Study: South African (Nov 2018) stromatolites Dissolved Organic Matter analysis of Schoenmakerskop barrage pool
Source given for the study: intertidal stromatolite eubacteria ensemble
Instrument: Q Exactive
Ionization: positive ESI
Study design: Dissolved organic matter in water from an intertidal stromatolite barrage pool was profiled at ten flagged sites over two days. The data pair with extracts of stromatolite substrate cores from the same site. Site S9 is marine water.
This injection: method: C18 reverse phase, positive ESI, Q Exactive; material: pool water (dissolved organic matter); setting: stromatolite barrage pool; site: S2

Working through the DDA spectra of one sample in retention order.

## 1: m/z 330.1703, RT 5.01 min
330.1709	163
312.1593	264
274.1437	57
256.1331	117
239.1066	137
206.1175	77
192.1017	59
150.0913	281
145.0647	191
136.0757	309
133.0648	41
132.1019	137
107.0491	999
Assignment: Composition C19H24NO4+; not identified further. Class: Benzene and substituted derivatives. Confidence 1.00.
Annotated peaks: 107.0491 C7H7O+; 132.1019 C6H14NO2+ loss of C13H10O2; 133.0648 C9H9O+ loss of C10H15NO3; 136.0757 C8H10NO+ loss of C11H14O3; 145.0647 C10H9O+ loss of C9H15NO3; 150.0913 C9H12NO+ loss of C10H12O3; 192.1017 C11H14NO2+ loss of C8H10O2; 206.1175 C12H16NO2+ loss of C7H8O2; 239.1066 C16H15O2+ loss of C3H9NO2; 256.1331 C16H18NO2+ loss of C3H6O2; 274.1437 C16H20NO3+ loss of C3H4O; 312.1593 C19H22NO3+ loss of H2O; 330.1709 C19H24NO4+ (precursor)

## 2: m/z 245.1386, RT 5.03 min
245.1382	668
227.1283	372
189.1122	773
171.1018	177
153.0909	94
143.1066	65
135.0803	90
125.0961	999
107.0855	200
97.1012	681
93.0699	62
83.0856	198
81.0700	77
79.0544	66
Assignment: Composition C12H21O5+; not identified further. Confidence 0.99.
Annotated peaks: 79.0544 C6H7+ loss of C6H14O5; 81.0700 C6H9+ loss of C6H12O5; 83.0856 C6H11+ loss of C6H10O5; 93.0699 C7H9+ loss of C5H12O5; 97.1012 C7H13+ loss of C5H8O5; 107.0855 C8H11+ loss of C4H10O5; 125.0961 C8H13O+ loss of C4H8O4; 135.0803 C9H11O+ loss of C3H10O4; 143.1066 C8H15O2+ loss of C4H6O3; 153.0909 C9H13O2+ loss of C3H8O3; 171.1018 C9H15O3+ loss of C3H6O2; 189.1122 C9H17O4+ loss of C3H4O; 227.1283 C12H19O4+ loss of H2O; 245.1382 C12H21O5+ (precursor)

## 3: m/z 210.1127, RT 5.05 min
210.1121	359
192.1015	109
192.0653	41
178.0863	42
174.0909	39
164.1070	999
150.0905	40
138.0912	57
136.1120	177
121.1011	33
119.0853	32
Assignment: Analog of 2-Hydroxy-N-phenylpropanamide (CC(O)C(=O)Nc1ccccc1); mass difference +44.0262, +C2H4O. So [M+H]+ of C11H15NO3. Treat the relationship as a lead only.
Annotated peaks: 138.0912 C8H12NO+ loss of C3H4O2; 150.0905 C9H12NO+ loss of C2H4O2; 164.1070 C10H14NO+ loss of CH2O2; 192.1015 C11H14NO2+ loss of H2O; 210.1121 C11H16NO3+ (precursor)

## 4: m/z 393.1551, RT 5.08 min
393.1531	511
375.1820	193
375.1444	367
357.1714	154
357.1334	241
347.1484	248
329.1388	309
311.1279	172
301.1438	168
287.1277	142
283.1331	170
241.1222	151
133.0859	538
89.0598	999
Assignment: Composition C20H25O8+; not identified further. Confidence 0.98.
Annotated peaks: 89.0598 C4H9O2+; 133.0859 C6H13O3+; 241.1222 C16H17O2+ loss of C4H8O6; 283.1331 C18H19O3+ loss of C2H6O5; 287.1277 C17H19O4+ loss of C3H6O4; 301.1438 C18H21O4+ loss of C2H4O4; 311.1279 C19H19O4+ loss of CH6O4; 329.1388 C19H21O5+ loss of CH2O2 + H2O; 347.1484 C19H23O6+ loss of CH2O2; 357.1334 C20H21O6+ loss of 2 H2O; 375.1444 C20H23O7+ loss of H2O; 393.1531 C20H25O8+ (precursor)

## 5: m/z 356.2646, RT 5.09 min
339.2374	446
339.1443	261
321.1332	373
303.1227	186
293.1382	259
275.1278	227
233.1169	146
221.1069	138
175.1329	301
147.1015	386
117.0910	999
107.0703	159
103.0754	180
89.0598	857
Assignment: C16H38NO7+; most likely C16H34O7 as [M+NH4]+. No structure assigned. Class: Organooxygen compounds. Confidence 0.92.
Annotated peaks: 89.0598 C4H9O2+; 103.0754 C5H11O2+; 107.0703 C4H11O3+; 117.0910 C6H13O2+; 147.1015 C7H15O3+; 175.1329 C9H19O3+ loss of C7H19NO4; 339.2374 C16H35O7+ loss of NH3

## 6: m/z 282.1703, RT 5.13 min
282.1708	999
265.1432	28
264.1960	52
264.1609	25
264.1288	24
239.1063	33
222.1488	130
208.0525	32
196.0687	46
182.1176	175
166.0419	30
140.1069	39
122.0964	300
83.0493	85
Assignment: C15H24NO4+; most likely C15H23NO4 as [M+H]+. No structure assigned. Confidence 0.97.
Annotated peaks: 83.0493 C5H7O+ loss of C10H17NO3; 122.0964 C8H12N+ loss of C7H12O4; 140.1069 C8H14NO+ loss of C7H10O3; 182.1176 C10H16NO2+ loss of C5H8O2; 222.1488 C13H20NO2+ loss of C2H4O2; 265.1432 C15H21O4+ loss of NH3; 282.1708 C15H24NO4+ (precursor)

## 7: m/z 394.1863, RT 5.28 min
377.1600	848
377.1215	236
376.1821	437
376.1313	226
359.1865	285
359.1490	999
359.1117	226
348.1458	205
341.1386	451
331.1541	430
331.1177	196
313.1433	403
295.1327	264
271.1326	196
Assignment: C20H28NO7+; most likely C20H24O7 as [M+NH4]+. No structure assigned. Confidence 0.96.
Annotated peaks: 271.1326 C17H19O3+ loss of C3H9NO4; 295.1327 C19H19O3+ loss of CH9NO4; 313.1433 C19H21O4+ loss of CH7NO3; 331.1177 C18H19O6+ loss of C2H9NO; 331.1541 C19H23O5+ loss of CH5NO2; 341.1386 C20H21O5+ loss of 2 H2O + NH3; 359.1490 C20H23O6+ loss of H2O + NH3; 377.1600 C20H25O7+ loss of NH3

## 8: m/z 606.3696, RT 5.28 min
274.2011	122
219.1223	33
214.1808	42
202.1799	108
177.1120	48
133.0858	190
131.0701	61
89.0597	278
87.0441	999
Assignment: C26H56NO14+; most likely C26H52O14 as [M+NH4]+. No structure assigned. Class: Carboxylic acids and derivatives. Confidence 0.98.
Structure candidates for C26H52O14 [M+NH4]+, most likely first: CC(=O)OCCOCCOCCOCCOCCOCCOCCOCCOCCOCCOCCOCCO (in silico): 23%; other: 77%
Annotated peaks: 87.0441 C4H7O2+; 89.0597 C4H9O2+; 131.0701 C6H11O3+; 133.0858 C6H13O3+; 177.1120 C8H17O4+; 202.1799 C11H24NO2+; 214.1808 C12H24NO2+; 274.2011 C14H28NO4+

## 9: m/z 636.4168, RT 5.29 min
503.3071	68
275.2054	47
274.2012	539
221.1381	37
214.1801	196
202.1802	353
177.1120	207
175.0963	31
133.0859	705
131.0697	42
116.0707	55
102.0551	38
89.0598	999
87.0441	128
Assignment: Composition C28H62NO14+; not identified further. Confidence 0.95.
Annotated peaks: 87.0441 C4H7O2+; 89.0598 C4H9O2+; 131.0697 C6H11O3+; 133.0859 C6H13O3+; 177.1120 C8H17O4+; 202.1802 C11H24NO2+; 214.1801 C12H24NO2+; 274.2012 C14H28NO4+; 503.3071 C22H47O12+ loss of C6H15NO2

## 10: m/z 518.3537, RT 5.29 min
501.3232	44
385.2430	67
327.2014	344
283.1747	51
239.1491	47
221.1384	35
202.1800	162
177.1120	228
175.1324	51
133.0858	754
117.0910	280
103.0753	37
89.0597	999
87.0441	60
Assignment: C23H52NO11+; most likely C23H48O11 as [M+NH4]+. No structure assigned. Confidence 0.90.
Annotated peaks: 87.0441 C4H7O2+; 89.0597 C4H9O2+; 117.0910 C6H13O2+; 133.0858 C6H13O3+; 175.1324 C9H19O3+; 177.1120 C8H17O4+; 202.1800 C11H24NO2+; 239.1491 C10H23O6+; 283.1747 C12H27O7+; 327.2014 C14H31O8+ loss of C9H21NO3; 385.2430 C17H37O9+ loss of C6H15NO2

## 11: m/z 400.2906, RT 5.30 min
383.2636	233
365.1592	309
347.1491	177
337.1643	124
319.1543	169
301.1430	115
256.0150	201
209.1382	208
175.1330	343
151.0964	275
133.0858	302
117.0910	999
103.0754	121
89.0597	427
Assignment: C18H42NO8+; most likely C18H38O8 as [M+NH4]+. No structure assigned. Class: Organooxygen compounds. Confidence 0.95.
Structure candidates for C18H38O8 [M+NH4]+, most likely first: CC(CO)OCC(C)OCC(C)OCC(C)OCCOCCOCCO (in silico): 6%; OCCCOCCCOCCCOCCCOCCOCCOCCO (in silico): 4%; other: 90%
Annotated peaks: 89.0597 C4H9O2+; 103.0754 C5H11O2+; 117.0910 C6H13O2+; 133.0858 C6H13O3+; 151.0964 C6H15O4+; 175.1330 C9H19O3+; 209.1382 C9H21O5+ loss of C9H21NO3; 383.2636 C18H39O8+ loss of NH3

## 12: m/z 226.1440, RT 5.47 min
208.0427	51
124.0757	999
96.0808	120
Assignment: Composition C12H20NO3+; not identified further. Confidence 0.99.
Annotated peaks: 96.0808 C6H10N+ loss of C6H10O3; 124.0757 C7H10NO+ loss of C5H10O2

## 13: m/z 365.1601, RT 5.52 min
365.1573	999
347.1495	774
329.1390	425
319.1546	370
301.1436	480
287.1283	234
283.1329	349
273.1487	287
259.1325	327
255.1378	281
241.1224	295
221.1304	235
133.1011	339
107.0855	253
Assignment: Composition C19H25O7+; not identified further. Confidence 1.00.
Annotated peaks: 107.0855 C8H11+; 133.1011 C10H13+; 241.1224 C16H17O2+ loss of C3H8O5; 255.1378 C17H19O2+ loss of C2H6O5; 259.1325 C16H19O3+ loss of C3H6O4; 273.1487 C17H21O3+ loss of C2H4O4; 283.1329 C18H19O3+ loss of CH6O4; 287.1283 C17H19O4+ loss of C2H6O3; 301.1436 C18H21O4+ loss of CH2O2 + H2O; 319.1546 C18H23O5+ loss of CH2O2; 329.1390 C19H21O5+ loss of 2 H2O; 347.1495 C19H23O6+ loss of H2O; 365.1573 C19H25O7+ (precursor)

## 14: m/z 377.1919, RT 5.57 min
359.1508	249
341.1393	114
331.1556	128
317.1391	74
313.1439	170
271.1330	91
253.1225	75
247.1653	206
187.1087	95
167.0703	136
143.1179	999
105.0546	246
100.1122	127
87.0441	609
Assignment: C16H29N2O8+; most likely C16H28N2O8 as [M+H]+. No structure assigned. Class: Carboxylic acids and derivatives. Confidence 0.93.
Annotated peaks: 87.0441 C4H7O2+; 100.1122 C6H14N+; 105.0546 C4H9O3+; 143.1179 C7H15N2O+; 167.0703 C9H11O3+; 247.1653 C11H23N2O4+ loss of C5H6O4

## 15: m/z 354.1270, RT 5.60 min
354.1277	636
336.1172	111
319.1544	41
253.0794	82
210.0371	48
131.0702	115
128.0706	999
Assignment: C19H20N3O2S+; most likely C19H19N3O2S as [M+H]+. No structure assigned. Confidence 0.92.
Structure candidates for C19H19N3O2S [M+H]+, most likely first: O=C(O)CN1CCN(C2=Nc3ccccc3Sc3ccccc32)CC1 (in silico): 19%; other: 81%
Annotated peaks: 128.0706 C6H10NO2+; 210.0371 C13H8NS+ loss of C6H12N2O2; 253.0794 C15H13N2S+ loss of C4H7NO2; 336.1172 C19H18N3OS+ loss of H2O; 354.1277 C19H20N3O2S+ (precursor)

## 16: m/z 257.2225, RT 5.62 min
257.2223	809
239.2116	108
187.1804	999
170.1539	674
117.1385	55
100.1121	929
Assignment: Composition C14H29N2O2+; not identified further. Confidence 1.00.
Annotated peaks: 100.1121 C6H14N+ loss of C8H15NO2; 117.1385 C6H17N2+ loss of C8H12O2; 170.1539 C10H20NO+ loss of C4H9NO; 187.1804 C10H23N2O+ loss of C4H6O; 239.2116 C14H27N2O+ loss of H2O; 257.2223 C14H29N2O2+ (precursor)

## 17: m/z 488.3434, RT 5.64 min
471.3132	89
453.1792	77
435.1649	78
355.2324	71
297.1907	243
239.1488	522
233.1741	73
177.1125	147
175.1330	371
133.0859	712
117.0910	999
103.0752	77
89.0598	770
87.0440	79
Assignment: C22H50NO10+; most likely C22H46O10 as [M+NH4]+. No structure assigned. Confidence 0.95.
Structure candidates for C22H46O10 [M+NH4]+, most likely first: CC(CO)OCC(C)OCC(C)OCC(C)OCCOCCOCCOCCOCCO (in silico): 16%; CC(O)COC(C)COC(C)COC(C)COCCOCCOCCOCCOCCO (in silico): 3%; other: 81%
Annotated peaks: 87.0440 C4H7O2+; 89.0598 C4H9O2+; 103.0752 C5H11O2+; 117.0910 C6H13O2+; 133.0859 C6H13O3+; 175.1330 C9H19O3+; 177.1125 C8H17O4+; 233.1741 C12H25O4+; 239.1488 C10H23O6+; 297.1907 C13H29O7+ loss of C9H21NO3; 355.2324 C16H35O8+ loss of C6H15NO2

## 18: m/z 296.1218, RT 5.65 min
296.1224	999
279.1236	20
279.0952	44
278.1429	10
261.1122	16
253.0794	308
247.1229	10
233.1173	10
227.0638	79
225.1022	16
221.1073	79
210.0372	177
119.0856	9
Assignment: [M+H]+ of C17H17N3S; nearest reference c1ccc2c(c1)N=C(N1CCNCC1)c1ccccc1S2, or a close isomer. (Benzothiazepines).
Annotated peaks: 210.0372 C13H8NS+ loss of C4H10N2; 221.1073 C15H13N2+ loss of C2H5NS; 227.0638 C13H11N2S+ loss of C4H7N; 247.1229 C17H15N2+ loss of H3NS; 253.0794 C15H13N2S+ loss of C2H5N; 279.0952 C17H15N2S+ loss of NH3; 296.1224 C17H18N3S+ (precursor)

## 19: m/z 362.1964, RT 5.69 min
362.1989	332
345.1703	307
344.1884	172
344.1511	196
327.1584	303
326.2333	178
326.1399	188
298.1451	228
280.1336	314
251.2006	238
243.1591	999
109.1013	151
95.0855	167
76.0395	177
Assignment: Composition C20H28NO5+; not identified further. Confidence 0.99.
Annotated peaks: 76.0395 C2H6NO2+; 95.0855 C7H11+; 109.1013 C8H13+; 243.1591 C13H23O4+ loss of C7H5NO; 280.1336 C18H18NO2+ loss of C2H10O3; 327.1584 C20H23O4+ loss of H2O + NH3; 345.1703 C20H25O5+ loss of NH3; 362.1989 C20H28NO5+ (precursor)

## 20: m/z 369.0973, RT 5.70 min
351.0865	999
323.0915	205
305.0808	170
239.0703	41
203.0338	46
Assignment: Composition C20H17O7+; not identified further. Confidence 1.00.
Annotated peaks: 203.0338 C11H7O4+ loss of C9H10O3; 239.0703 C15H11O3+ loss of C5H6O4; 305.0808 C19H13O4+ loss of CH2O2 + H2O; 323.0915 C19H15O5+ loss of CH2O2; 351.0865 C20H15O6+ loss of H2O
